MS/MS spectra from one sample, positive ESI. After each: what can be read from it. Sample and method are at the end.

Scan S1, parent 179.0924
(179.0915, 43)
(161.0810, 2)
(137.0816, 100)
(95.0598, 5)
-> Composition C8H11N4O+; not identified further. Estimated probability 1.00. Observed at 0.3 min.
Assigned peaks: 179.0915 = precursor; 137.0816 = C6H9N4+ (C2H2O lost); 95.0598 = C5H7N2+ (C3H4N2O lost)

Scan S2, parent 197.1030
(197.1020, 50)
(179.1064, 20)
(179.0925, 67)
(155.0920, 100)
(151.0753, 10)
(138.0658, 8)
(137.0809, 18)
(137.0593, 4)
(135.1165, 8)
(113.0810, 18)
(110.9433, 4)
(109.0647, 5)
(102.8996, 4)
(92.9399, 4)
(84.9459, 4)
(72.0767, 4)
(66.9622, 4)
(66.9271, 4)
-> C8H13N4O2+; most likely C8H12N4O2 as [M+H]+. No structure assigned. Estimated probability 0.92. Observed at 0.3 min.
Assigned peaks: 197.1020 = precursor; 179.0925 = C8H11N4O+ (H2O lost); 155.0920 = C6H11N4O+ (C2H2O lost); 138.0658 = C6H8N3O+ (C2H5NO lost); 137.0809 = C6H9N4+ (C2H4O2 lost); 113.0810 = C4H9N4+ (C4H4O2 lost)

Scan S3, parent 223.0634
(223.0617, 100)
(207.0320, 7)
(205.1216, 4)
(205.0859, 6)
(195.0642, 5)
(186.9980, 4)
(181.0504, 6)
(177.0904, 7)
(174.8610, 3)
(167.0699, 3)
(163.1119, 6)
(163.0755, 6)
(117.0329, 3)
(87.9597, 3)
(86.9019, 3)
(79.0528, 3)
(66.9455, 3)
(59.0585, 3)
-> No confident match or formula. Observed at 0.5 min.

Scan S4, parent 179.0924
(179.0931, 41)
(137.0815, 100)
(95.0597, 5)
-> Composition C8H11N4O+; not identified further. Estimated probability 1.00. Observed at 0.5 min.
Assigned peaks: 179.0931 = precursor; 137.0815 = C6H9N4+ (C2H2O lost); 95.0597 = C5H7N2+ (C3H4N2O lost)

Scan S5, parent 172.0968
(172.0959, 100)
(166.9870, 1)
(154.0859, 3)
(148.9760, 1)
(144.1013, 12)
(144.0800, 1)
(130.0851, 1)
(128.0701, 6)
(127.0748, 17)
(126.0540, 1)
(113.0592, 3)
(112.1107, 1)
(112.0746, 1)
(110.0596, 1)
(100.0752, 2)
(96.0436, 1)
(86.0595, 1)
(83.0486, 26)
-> Tentative composition C8H14NO3+. Estimated probability 0.85. Observed at 1.1 min.
Assigned peaks: 172.0959 = precursor; 154.0859 = C8H12NO2+ (H2O lost); 144.1013 = C7H14NO2+ (CO lost); 130.0851 = C6H12NO2+ (C2H2O lost); 128.0701 = C6H10NO2+ (C2H4O lost); 127.0748 = C7H11O2+ (CH3NO lost); 113.0592 = C6H9O2+ (C2H5NO lost); 110.0596 = C6H8NO+ (C2H6O2 lost); 100.0752 = C5H10NO+ (C3H4O2 lost); 96.0436 = C5H6NO+ (C3H8O2 lost); 83.0486 = C5H7O+ (C3H7NO2 lost)

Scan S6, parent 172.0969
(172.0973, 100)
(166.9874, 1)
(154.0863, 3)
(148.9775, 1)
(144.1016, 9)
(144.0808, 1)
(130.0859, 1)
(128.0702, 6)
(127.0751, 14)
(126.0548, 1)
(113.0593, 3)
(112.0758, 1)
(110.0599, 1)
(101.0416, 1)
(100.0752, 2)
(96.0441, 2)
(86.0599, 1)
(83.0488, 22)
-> Tentative composition C8H14NO3+. Estimated probability 0.85. Observed at 1.5 min.
Assigned peaks: 172.0973 = precursor; 154.0863 = C8H12NO2+ (H2O lost); 144.1016 = C7H14NO2+ (CO lost); 130.0859 = C6H12NO2+ (C2H2O lost); 128.0702 = C6H10NO2+ (C2H4O lost); 127.0751 = C7H11O2+ (CH3NO lost); 113.0593 = C6H9O2+ (C2H5NO lost); 112.0758 = C6H10NO+ (C2H4O2 lost); 110.0599 = C6H8NO+ (C2H6O2 lost); 100.0752 = C5H10NO+ (C3H4O2 lost); 96.0441 = C5H6NO+ (C3H8O2 lost); 83.0488 = C5H7O+ (C3H7NO2 lost)

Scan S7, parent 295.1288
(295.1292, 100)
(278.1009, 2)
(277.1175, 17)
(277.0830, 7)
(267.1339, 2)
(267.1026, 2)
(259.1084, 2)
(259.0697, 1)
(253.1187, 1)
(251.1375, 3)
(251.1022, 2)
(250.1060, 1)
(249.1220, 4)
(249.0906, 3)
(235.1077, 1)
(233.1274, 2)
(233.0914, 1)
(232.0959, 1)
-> Composition C14H19N2O5+; not identified further. Estimated probability 0.95. Observed at 1.5 min.
Assigned peaks: 295.1292 = precursor; 278.1009 = C14H16NO5+ (NH3 lost); 277.1175 = C14H17N2O4+ (H2O lost); 251.1375 = C13H19N2O3+ (CO2 lost); 251.1022 = C12H15N2O4+ (C2H4O lost); 250.1060 = C13H16NO4+ (CH3NO lost); 249.1220 = C13H17N2O3+ (CH2O2 lost); 235.1077 = C12H15N2O3+ (C2H4O2 lost); 233.1274 = C13H17N2O2+ (CH2O3 lost); 233.0914 = C12H13N2O3+ (C2H6O2 lost); 232.0959 = C13H14NO3+ (CH5NO2 lost)

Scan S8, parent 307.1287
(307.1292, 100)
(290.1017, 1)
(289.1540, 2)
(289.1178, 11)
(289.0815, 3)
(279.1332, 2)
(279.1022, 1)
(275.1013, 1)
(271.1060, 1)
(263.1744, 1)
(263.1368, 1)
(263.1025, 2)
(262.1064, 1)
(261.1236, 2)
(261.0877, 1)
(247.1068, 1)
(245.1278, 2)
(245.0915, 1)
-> Composition C15H19N2O5+; not identified further. May be an in-source fragment. Estimated probability 0.99. Observed at 1.6 min.
Assigned peaks: 307.1292 = precursor; 290.1017 = C15H16NO5+ (NH3 lost); 289.1178 = C15H17N2O4+ (H2O lost); 279.1332 = C14H19N2O4+ (CO lost); 275.1013 = C14H15N2O4+ (CH4O lost); 271.1060 = C15H15N2O3+ (2 H2O lost); 263.1025 = C13H15N2O4+ (C2H4O lost); 262.1064 = C14H16NO4+ (CH3NO lost); 247.1068 = C13H15N2O3+ (C2H4O2 lost); 245.1278 = C14H17N2O2+ (CH2O3 lost); 245.0915 = C13H13N2O3+ (C2H6O2 lost)

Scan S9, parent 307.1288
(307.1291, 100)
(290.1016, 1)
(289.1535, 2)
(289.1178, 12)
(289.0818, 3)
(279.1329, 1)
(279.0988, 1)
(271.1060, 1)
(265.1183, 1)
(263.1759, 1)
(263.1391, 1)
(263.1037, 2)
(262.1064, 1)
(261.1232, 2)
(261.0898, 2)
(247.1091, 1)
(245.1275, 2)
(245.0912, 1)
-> Composition C15H19N2O5+; not identified further. May be an in-source fragment. Estimated probability 0.99. Observed at 1.6 min.
Assigned peaks: 307.1291 = precursor; 290.1016 = C15H16NO5+ (NH3 lost); 289.1178 = C15H17N2O4+ (H2O lost); 279.1329 = C14H19N2O4+ (CO lost); 271.1060 = C15H15N2O3+ (2 H2O lost); 262.1064 = C14H16NO4+ (CH3NO lost); 261.1232 = C14H17N2O3+ (CH2O2 lost); 245.1275 = C14H17N2O2+ (CH2O3 lost); 245.0912 = C13H13N2O3+ (C2H6O2 lost)

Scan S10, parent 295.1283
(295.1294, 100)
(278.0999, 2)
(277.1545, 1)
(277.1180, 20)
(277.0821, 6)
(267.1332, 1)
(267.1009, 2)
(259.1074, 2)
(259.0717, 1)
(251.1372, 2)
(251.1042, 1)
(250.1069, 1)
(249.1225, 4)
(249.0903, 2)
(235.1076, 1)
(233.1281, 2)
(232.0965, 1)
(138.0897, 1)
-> Composition C14H19N2O5+; not identified further. Estimated probability 0.95. Observed at 1.7 min.
Assigned peaks: 295.1294 = precursor; 277.1180 = C14H17N2O4+ (H2O lost); 267.1332 = C13H19N2O4+ (CO lost); 259.1074 = C14H15N2O3+ (2 H2O lost); 251.1372 = C13H19N2O3+ (CO2 lost); 250.1069 = C13H16NO4+ (CH3NO lost); 249.1225 = C13H17N2O3+ (CH2O2 lost); 235.1076 = C12H15N2O3+ (C2H4O2 lost); 233.1281 = C13H17N2O2+ (CH2O3 lost); 232.0965 = C13H14NO3+ (CH5NO2 lost)

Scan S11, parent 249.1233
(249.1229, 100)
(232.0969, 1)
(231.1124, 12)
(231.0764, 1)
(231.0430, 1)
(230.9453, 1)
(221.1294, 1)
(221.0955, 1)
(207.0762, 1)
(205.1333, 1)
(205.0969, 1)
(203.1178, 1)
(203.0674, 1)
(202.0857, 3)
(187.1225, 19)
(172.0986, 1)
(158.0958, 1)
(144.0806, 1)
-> Composition C13H17N2O3+; not identified further. Estimated probability 1.00. Observed at 1.7 min.
Assigned peaks: 249.1229 = precursor; 231.1124 = C13H15N2O2+ (H2O lost); 205.1333 = C12H17N2O+ (CO2 lost); 203.1178 = C12H15N2O+ (CH2O2 lost); 202.0857 = C12H12NO2+ (CH5NO lost); 187.1225 = C12H15N2+ (CH2O3 lost); 158.0958 = C11H12N+ (C2H5NO3 lost); 144.0806 = C10H10N+

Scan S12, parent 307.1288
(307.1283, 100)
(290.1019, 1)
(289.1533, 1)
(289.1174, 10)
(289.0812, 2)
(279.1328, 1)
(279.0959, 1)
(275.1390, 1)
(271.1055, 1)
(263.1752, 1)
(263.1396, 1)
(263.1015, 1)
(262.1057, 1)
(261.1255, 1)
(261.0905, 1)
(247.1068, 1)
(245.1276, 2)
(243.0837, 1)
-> Composition C15H19N2O5+; not identified further. Estimated probability 0.99. Observed at 1.7 min.
Assigned peaks: 307.1283 = precursor; 290.1019 = C15H16NO5+ (NH3 lost); 289.1174 = C15H17N2O4+ (H2O lost); 279.1328 = C14H19N2O4+ (CO lost); 279.0959 = C13H15N2O5+ (C2H4 lost); 263.1015 = C13H15N2O4+ (C2H4O lost); 262.1057 = C14H16NO4+ (CH3NO lost); 247.1068 = C13H15N2O3+ (C2H4O2 lost); 245.1276 = C14H17N2O2+ (CH2O3 lost)

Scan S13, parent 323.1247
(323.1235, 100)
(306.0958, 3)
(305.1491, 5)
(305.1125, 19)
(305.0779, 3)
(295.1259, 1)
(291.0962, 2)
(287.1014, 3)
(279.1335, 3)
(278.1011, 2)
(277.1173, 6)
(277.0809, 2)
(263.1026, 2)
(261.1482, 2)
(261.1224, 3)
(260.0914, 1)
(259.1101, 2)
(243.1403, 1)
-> Composition C15H19N2O6+; not identified further. Estimated probability 0.99. Observed at 1.8 min.
Assigned peaks: 323.1235 = precursor; 306.0958 = C15H16NO6+ (NH3 lost); 305.1125 = C15H17N2O5+ (H2O lost); 291.0962 = C14H15N2O5+ (CH4O lost); 287.1014 = C15H15N2O4+ (2 H2O lost); 279.1335 = C14H19N2O4+ (CO2 lost); 278.1011 = C14H16NO5+ (CH3NO lost); 277.1173 = C14H17N2O4+ (CH2O2 lost); 277.0809 = C13H13N2O5+ (C2H6O lost); 263.1026 = C13H15N2O4+ (C2H4O2 lost); 261.1224 = C14H17N2O3+ (CH2O3 lost); 260.0914 = C14H14NO4+ (CH5NO2 lost)

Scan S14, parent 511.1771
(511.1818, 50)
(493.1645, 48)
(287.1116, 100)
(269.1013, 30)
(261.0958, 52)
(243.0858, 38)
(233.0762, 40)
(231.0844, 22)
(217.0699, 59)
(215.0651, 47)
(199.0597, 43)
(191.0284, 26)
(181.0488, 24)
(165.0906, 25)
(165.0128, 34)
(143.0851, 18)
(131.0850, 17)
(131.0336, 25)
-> Precursor ion composition C19H22F3N10O4+; no structure assigned. Observed at 1.8 min.
Assigned peaks: 493.1645 = C19H20F3N10O3+ (H2O lost); 181.0488 = C9H9O4+; 131.0850 = C10H11+; 131.0336 = C5H7O4+

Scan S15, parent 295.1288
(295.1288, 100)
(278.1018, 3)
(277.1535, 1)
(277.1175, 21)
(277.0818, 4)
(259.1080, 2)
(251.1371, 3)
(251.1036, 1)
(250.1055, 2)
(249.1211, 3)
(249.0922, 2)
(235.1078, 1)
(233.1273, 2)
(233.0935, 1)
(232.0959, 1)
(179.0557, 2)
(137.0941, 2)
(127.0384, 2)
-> Composition C14H19N2O5+; not identified further. Estimated probability 0.95. Observed at 1.9 min.
Assigned peaks: 295.1288 = precursor; 278.1018 = C14H16NO5+ (NH3 lost); 277.1175 = C14H17N2O4+ (H2O lost); 251.1371 = C13H19N2O3+ (CO2 lost); 250.1055 = C13H16NO4+ (CH3NO lost); 235.1078 = C12H15N2O3+ (C2H4O2 lost); 233.1273 = C13H17N2O2+ (CH2O3 lost); 232.0959 = C13H14NO3+ (CH5NO2 lost); 127.0384 = C6H7O3+

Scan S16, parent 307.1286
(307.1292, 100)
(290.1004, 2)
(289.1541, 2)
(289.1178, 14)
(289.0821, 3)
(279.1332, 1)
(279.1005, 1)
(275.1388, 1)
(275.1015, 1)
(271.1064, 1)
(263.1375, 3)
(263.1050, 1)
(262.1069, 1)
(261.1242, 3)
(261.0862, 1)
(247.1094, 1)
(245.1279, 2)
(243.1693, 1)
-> Composition C15H19N2O5+; not identified further. Estimated probability 0.99. Observed at 2.2 min.
Assigned peaks: 307.1292 = precursor; 290.1004 = C15H16NO5+ (NH3 lost); 289.1178 = C15H17N2O4+ (H2O lost); 279.1332 = C14H19N2O4+ (CO lost); 275.1015 = C14H15N2O4+ (CH4O lost); 271.1064 = C15H15N2O3+ (2 H2O lost); 263.1375 = C14H19N2O3+ (CO2 lost); 262.1069 = C14H16NO4+ (CH3NO lost); 261.0862 = C13H13N2O4+ (C2H6O lost); 245.1279 = C14H17N2O2+ (CH2O3 lost)

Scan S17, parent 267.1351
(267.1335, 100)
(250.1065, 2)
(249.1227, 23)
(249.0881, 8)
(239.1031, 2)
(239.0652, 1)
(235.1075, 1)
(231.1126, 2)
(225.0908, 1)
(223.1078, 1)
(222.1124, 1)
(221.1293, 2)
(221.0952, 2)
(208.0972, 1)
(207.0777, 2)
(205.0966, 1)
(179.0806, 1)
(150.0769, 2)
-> Not annotated. Observed at 2.2 min.

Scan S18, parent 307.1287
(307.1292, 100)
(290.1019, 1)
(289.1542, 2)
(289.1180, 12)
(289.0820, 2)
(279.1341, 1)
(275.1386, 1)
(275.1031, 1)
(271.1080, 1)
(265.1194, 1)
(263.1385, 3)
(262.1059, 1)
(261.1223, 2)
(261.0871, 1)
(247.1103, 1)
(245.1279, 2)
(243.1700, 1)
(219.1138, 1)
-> Composition C15H19N2O5+; not identified further. Estimated probability 0.99. Observed at 2.2 min.
Assigned peaks: 307.1292 = precursor; 290.1019 = C15H16NO5+ (NH3 lost); 289.1180 = C15H17N2O4+ (H2O lost); 263.1385 = C14H19N2O3+ (CO2 lost); 262.1059 = C14H16NO4+ (CH3NO lost); 261.1223 = C14H17N2O3+ (CH2O2 lost); 245.1279 = C14H17N2O2+ (CH2O3 lost)

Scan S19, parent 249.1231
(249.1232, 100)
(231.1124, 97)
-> Composition C13H17N2O3+; not identified further. Estimated probability 0.96. Observed at 2.8 min.
Assigned peaks: 249.1232 = precursor; 231.1124 = C13H15N2O2+ (H2O lost)

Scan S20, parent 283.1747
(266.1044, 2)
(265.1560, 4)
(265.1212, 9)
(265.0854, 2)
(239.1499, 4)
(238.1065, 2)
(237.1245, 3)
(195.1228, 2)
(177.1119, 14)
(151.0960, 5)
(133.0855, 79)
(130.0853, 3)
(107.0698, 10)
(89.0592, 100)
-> Putatively Hexaethylene glycol (C12H26O7, [M+H]+): OCCOCCOCCOCCOCCOCCO. Observed at 2.8 min.
Assigned peaks: 195.1228 = C8H19O5+ (C4H8O2 lost); 177.1119 = C8H17O4+; 151.0960 = C6H15O4+; 133.0855 = C6H13O3+; 89.0592 = C4H9O2+

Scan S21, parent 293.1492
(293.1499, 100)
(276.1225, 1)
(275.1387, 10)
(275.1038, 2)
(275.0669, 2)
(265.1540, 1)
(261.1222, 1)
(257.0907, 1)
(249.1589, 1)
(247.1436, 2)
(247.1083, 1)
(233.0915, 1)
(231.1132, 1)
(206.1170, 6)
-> C15H21N2O4+; most likely C15H20N2O4 as [M+H]+. No structure assigned. Estimated probability 0.80. Observed at 2.9 min.
Structure candidates for C15H20N2O4 [M+H]+, most likely first: Epiderstatin, CC1CC(C)C(O)=NC1=CC(=O)CC1CC(=O)N=C(O)C1 (31%); Bripiodionen, CC(C)C1OC(=C2C(=O)C(CC(N)=O)N=C2O)C=CC1C (10%); none of these (59%)
Assigned peaks: 293.1499 = precursor; 276.1225 = C15H18NO4+ (NH3 lost); 275.1387 = C15H19N2O3+ (H2O lost); 265.1540 = C14H21N2O3+ (CO lost); 261.1222 = C14H17N2O3+ (CH4O lost); 249.1589 = C14H21N2O2+ (CO2 lost); 247.1436 = C14H19N2O2+ (CH2O2 lost); 233.0915 = C12H13N2O3+ (C3H8O lost); 206.1170 = C12H16NO2+ (C3H5NO2 lost)

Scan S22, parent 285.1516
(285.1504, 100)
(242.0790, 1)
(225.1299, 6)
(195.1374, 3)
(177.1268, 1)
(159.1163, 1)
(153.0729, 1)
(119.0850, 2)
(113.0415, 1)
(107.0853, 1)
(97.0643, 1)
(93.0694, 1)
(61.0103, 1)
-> Level 4: C15H25O3S+. Observed at 3.2 min.
Assigned peaks: 285.1504 = precursor; 225.1299 = C13H21OS+ (C2H4O2 lost); 195.1374 = C12H19O2+ (C3H6OS lost); 177.1268 = C12H17O+; 159.1163 = C12H15+; 153.0729 = C9H13S+; 119.0850 = C9H11+; 113.0415 = C6H9S+; 107.0853 = C8H11+; 97.0643 = C6H9O+; 93.0694 = C7H9+; 61.0103 = C2H5S+

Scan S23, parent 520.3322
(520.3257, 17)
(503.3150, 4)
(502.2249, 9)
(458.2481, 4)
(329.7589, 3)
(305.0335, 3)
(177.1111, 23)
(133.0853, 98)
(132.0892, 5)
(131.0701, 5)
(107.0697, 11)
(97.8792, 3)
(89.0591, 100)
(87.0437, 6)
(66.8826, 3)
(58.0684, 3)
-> Level 3: C22H46O12 | [M+NH4]+ | undecaethylene glycol or isomer | OCCOCCOCCOCCOCCOCCOCCOCCOCCOCCOCCO. Observed at 3.9 min.
Assigned peaks: 520.3257 = precursor; 177.1111 = C8H17O4+; 133.0853 = C6H13O3+; 131.0701 = C6H11O3+; 89.0591 = C4H9O2+; 87.0437 = C4H7O2+

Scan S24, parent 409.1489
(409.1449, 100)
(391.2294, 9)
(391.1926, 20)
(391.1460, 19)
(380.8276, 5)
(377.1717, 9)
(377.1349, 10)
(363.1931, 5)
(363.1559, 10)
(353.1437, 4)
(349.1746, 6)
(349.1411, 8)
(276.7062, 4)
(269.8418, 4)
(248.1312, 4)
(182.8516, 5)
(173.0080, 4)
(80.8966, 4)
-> No annotation. Observed at 3.9 min.

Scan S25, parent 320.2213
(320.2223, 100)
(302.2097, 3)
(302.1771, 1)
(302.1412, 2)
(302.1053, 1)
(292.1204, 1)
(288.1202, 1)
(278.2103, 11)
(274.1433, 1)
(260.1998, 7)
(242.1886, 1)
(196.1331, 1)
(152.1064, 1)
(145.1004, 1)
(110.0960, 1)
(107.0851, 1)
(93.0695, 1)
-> Composition C19H30NO3+; not identified further. Estimated probability 1.00. Observed at 4.0 min.
Assigned peaks: 320.2223 = precursor; 302.2097 = C19H28NO2+ (H2O lost); 278.2103 = C17H28NO2+ (C2H2O lost); 260.1998 = C17H26NO+ (C2H4O2 lost); 242.1886 = C17H24N+ (C2H6O3 lost); 196.1331 = C11H18NO2+; 152.1064 = C9H14NO+; 145.1004 = C11H13+; 110.0960 = C7H12N+; 107.0851 = C8H11+; 93.0695 = C7H9+

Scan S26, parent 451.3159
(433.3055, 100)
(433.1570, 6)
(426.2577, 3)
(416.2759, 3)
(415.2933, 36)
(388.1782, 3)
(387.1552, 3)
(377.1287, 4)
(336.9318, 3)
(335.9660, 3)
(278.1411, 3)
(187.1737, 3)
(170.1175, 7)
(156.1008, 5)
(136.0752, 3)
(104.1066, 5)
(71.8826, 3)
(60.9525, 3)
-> Composition C25H43N2O5+; not identified further. Estimated probability 0.98. Observed at 4.3 min.
Assigned peaks: 433.3055 = C25H41N2O4+ (H2O lost); 415.2933 = C25H39N2O3+ (2 H2O lost); 170.1175 = C9H16NO2+; 156.1008 = C8H14NO2+; 104.1066 = C5H14NO+

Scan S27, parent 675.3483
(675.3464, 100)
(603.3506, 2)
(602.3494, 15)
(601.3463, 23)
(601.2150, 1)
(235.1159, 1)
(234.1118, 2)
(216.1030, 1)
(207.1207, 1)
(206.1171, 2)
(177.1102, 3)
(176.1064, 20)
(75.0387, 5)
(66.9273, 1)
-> Not annotated. Observed at 5.0 min.

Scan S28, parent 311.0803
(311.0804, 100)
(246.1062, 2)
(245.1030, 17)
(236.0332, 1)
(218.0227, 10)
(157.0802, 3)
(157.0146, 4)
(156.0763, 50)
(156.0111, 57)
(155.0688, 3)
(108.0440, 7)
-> Neutral formula C12H14N4O4S ([M+H]+); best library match Sulfadimethoxine, SMILES COc1cc(NS(=O)(=O)c2ccc(N)cc2)nc(OC)n1. Observed at 5.4 min.
Assigned peaks: 311.0804 = precursor; 245.1030 = C12H13N4O2+ (H2O2S lost); 218.0227 = C6H8N3O4S+ (C6H7N lost); 156.0763 = C6H10N3O2+; 156.0111 = C6H6NO2S+; 155.0688 = C8H11O3+; 108.0440 = C6H6NO+

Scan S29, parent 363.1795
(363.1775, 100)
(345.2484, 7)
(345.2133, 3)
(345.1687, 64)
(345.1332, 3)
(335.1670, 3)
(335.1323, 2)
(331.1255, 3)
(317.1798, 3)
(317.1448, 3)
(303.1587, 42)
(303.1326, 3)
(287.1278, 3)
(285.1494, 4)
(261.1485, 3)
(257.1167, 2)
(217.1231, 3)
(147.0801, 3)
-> C20H27O6+; most likely C20H26O6 as [M+H]+. No structure assigned. Estimated probability 0.96. Observed at 6.1 min.
Assigned peaks: 363.1775 = precursor; 345.1687 = C20H25O5+ (H2O lost); 303.1587 = C18H23O4+ (C2H4O2 lost); 147.0801 = C10H11O+

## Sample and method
Source given for the study: environmental samples
Mass spectrometer: LTQ Orbitrap Elite
Preparation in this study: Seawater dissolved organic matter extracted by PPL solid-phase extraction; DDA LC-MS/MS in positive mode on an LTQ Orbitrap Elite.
Run details: method: positive mode DDA LC-MS/MS, LTQ Orbitrap Elite; setting: coastal pier, diel sampling; extract: PPL solid-phase extraction; material: seawater dissolved organic matter
Data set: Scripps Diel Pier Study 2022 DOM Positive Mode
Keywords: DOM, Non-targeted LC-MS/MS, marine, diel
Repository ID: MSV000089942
